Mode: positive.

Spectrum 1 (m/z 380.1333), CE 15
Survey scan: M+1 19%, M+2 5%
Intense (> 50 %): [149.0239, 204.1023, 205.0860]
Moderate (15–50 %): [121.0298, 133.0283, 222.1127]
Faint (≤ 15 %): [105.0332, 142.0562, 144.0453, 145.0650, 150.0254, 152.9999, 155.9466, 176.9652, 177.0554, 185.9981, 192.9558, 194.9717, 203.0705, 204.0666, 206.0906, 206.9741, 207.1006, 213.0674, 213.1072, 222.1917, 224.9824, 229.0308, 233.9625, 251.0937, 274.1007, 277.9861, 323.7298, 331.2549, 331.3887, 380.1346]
The ion is C18H22NO8+. Another ion of the same compound would help confirm this. Observed at 152 s.
Peaks: 105.0332 C7H5O+; 121.0298 C7H5O2+; 133.0283 C8H5O2+; 144.0453 C9H6NO+; 145.0650 C10H9O+; 149.0239 C8H5O3+; 176.9652 C4HO8+; 177.0554 C10H9O3+; 203.0705 C12H11O3+ (C6H11NO5 lost); 204.0666 C11H10NO3+ (C7H12O5 lost); 204.1023 C12H14NO2+ (C6H8O6 lost); 205.0860 C12H13O3+ (C6H9NO5 lost); 207.1006 C12H15O3+ (C6H7NO5 lost); 222.1127 C12H16NO3+ (C6H6O5 lost); 380.1346 C18H22NO8+ (precursor)

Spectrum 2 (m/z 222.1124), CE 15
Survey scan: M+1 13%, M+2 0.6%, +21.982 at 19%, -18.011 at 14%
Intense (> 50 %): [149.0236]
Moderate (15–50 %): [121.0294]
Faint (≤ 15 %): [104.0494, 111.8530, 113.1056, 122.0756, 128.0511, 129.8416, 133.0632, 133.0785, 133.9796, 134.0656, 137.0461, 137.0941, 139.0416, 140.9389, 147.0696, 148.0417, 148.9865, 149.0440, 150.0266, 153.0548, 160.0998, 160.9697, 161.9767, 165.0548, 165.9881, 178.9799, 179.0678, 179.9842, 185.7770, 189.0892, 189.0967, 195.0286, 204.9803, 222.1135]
The ion is C12H16NO3+. Class: Benzene and substituted derivatives. Observed at 170 s.
Peaks: 104.0494 C7H6N+ (C5H10O3 lost); 121.0294 C7H5O2+ (C5H11NO lost); 149.0236 C8H5O3+ (C4H11N lost); 222.1135 C12H16NO3+ (precursor)

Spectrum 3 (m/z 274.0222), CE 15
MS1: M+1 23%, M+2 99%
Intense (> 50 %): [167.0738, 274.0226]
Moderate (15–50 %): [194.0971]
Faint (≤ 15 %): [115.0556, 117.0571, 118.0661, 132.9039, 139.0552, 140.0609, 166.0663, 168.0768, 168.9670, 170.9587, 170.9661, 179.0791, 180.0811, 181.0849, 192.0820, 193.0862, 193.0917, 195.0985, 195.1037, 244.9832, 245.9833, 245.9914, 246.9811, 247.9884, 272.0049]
Best ion formula, uncertain: C14H13BrN+. Observed at 283 s.
Ranked candidates for C14H12BrN [M+H]+: 0.15 3-(4-bromophenyl)-2-prop-2-enylpyridine, C=CCc1ncccc1-c1ccc(Br)cc1; 0.05 3-bromo-9-ethylcarbazole, CCn1c2ccccc2c2cc(Br)ccc21; 0.80 not listed
Peaks: 118.0661 C8H8N+ (C6H5Br lost); 166.0663 C12H8N+ (C2H5Br lost); 180.0811 C13H10N+ (CH3Br lost); 194.0971 C14H12N+ (HBr lost); 274.0226 C14H13BrN+ (precursor)

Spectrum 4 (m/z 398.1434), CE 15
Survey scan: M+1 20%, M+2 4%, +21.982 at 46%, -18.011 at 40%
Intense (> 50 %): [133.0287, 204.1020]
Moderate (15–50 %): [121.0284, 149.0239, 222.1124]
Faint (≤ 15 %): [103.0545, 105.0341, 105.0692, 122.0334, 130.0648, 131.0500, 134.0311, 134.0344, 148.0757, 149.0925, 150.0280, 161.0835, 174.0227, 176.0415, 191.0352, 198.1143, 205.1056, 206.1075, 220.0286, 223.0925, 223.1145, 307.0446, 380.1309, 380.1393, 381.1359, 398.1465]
C18H24NO9+; most likely C18H23NO9 as [M+H]+. No structure assigned. Class: Organooxygen compounds. Observed at 150 s.
Ranked candidates for C18H23NO9 [M+H]+: 0.14 CCN(CC)C(=O)c1cccc(C(=O)OC2OC(C(=O)O)C(O)C(O)C2O)c1 (in silico); 0.86 not listed
Peaks: 105.0341 C7H5O+; 121.0284 C7H5O2+; 133.0287 C8H5O2+; 149.0239 C8H5O3+; 204.1020 C12H14NO2+ (C6H10O7 lost); 222.1124 C12H16NO3+ (C6H8O6 lost); 398.1465 C18H24NO9+ (precursor)

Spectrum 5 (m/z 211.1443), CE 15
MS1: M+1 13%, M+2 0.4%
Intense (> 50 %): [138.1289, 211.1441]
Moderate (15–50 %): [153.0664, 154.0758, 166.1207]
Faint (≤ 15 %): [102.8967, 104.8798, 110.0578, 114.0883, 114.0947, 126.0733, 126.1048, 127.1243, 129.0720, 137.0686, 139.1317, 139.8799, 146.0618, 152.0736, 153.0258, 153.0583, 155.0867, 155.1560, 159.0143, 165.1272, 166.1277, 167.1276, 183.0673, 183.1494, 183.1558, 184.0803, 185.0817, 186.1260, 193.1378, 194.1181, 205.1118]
The ion is C11H19N2O2+. Observed at 161 s.
Ranked candidates for C11H18N2O2 [M+H]+: 0.30 Cyclo(proline-leucine), CC(C)CC1NC(=O)C2CCCN2C1=O; 0.70 not listed
Peaks: 127.1243 C7H15N2+ (C4H4O2 lost); 138.1289 C9H16N+ (C2H3NO2 lost); 153.0664 C7H9N2O2+ (C4H10 lost); 183.1494 C10H19N2O+ (CO lost); 194.1181 C11H16NO2+ (NH3 lost); 211.1441 C11H19N2O2+ (precursor)

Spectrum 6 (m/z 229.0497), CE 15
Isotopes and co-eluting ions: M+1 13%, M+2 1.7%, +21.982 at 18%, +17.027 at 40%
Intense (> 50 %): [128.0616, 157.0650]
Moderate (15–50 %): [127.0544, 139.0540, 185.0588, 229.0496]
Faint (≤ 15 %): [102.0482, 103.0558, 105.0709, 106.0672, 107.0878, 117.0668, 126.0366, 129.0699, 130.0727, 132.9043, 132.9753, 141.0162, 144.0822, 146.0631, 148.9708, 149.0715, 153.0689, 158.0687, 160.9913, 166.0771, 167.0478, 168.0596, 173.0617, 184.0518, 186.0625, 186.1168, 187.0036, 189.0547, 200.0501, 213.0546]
The ion is C13H9O4+. Observed at 147 s.
Ranked candidates for C13H8O4 [M+H]+: 0.25 Urolithin, O=c1oc2cc(O)ccc2c2ccc(O)cc12; 0.12 1,3-dihydroxy-6H-benzo[c]chromen-6-one, O=c1oc2cc(O)cc(O)c2c2ccccc12; 0.06 5-(3-oxo-1H-2-benzofuran-5-yl)furan-2-carbaldehyde, O=Cc1ccc(-c2ccc3c(c2)C(=O)OC3)o1; 0.57 not listed
Peaks: 127.0544 C10H7+ (C3H2O4 lost); 129.0699 C10H9+ (C3O4 lost); 139.0540 C11H7+ (C2H2O4 lost); 157.0650 C11H9O+ (C2O3 lost); 167.0478 C12H7O+ (CH2O3 lost); 185.0588 C12H9O2+ (CO2 lost); 229.0496 C13H9O4+ (precursor)

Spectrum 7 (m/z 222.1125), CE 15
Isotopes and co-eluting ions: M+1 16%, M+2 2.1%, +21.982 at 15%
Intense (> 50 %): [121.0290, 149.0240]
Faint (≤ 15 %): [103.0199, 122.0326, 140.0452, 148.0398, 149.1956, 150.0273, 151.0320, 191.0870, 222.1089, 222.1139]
The ion is C12H16NO3+. Class: Benzene and substituted derivatives. Observed at 279 s.
Peaks: 121.0290 C7H5O2+ (C5H11NO lost); 148.0398 C8H6NO2+ (C4H10O lost); 149.0240 C8H5O3+ (C4H11N lost); 222.1139 C12H16NO3+ (precursor)

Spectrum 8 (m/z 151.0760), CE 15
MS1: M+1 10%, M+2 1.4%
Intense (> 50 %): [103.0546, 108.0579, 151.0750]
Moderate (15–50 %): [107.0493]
The ion is C9H11O2+. Observed at 323 s.
Ranked candidates for C9H10O2 [M+H]+: 0.18 C=c1cccc(OC)c1=CO; 0.07 p-Coumaryl alcohol, OCC=Cc1ccc(O)cc1; 0.06 3-propan-2-ylcyclohexa-3,5-diene-1,2-dione, CC(C)C1=CC=CC(=O)C1=O; 0.05 2-(4-methoxyphenyl)acetaldehyde, COc1ccc(CC=O)cc1; 0.64 not listed
Peaks: 103.0546 C8H7+ (CH4O2 lost); 107.0493 C7H7O+ (C2H4O lost); 151.0750 C9H11O2+ (precursor)

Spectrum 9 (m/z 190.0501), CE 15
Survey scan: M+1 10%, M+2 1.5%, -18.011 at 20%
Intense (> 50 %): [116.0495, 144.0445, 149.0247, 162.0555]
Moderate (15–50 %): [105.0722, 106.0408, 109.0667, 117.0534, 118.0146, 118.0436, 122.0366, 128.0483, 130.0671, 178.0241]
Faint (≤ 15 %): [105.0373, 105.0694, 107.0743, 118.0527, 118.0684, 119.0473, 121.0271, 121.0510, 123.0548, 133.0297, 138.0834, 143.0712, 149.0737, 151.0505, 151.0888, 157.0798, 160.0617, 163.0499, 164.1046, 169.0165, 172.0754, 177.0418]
The ion is C10H8NO3+. Observed at 125 s.
Peaks: 116.0495 C8H6N+ (C2H2O3 lost); 128.0483 C9H6N+ (CH2O3 lost); 133.0297 C8H5O2+ (C2H3NO lost); 144.0445 C9H6NO+ (CH2O2 lost); 149.0247 C8H5O3+ (C2H3N lost); 162.0555 C9H8NO2+ (CO lost)

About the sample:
Instrument: Waters SYNAPT G2-S
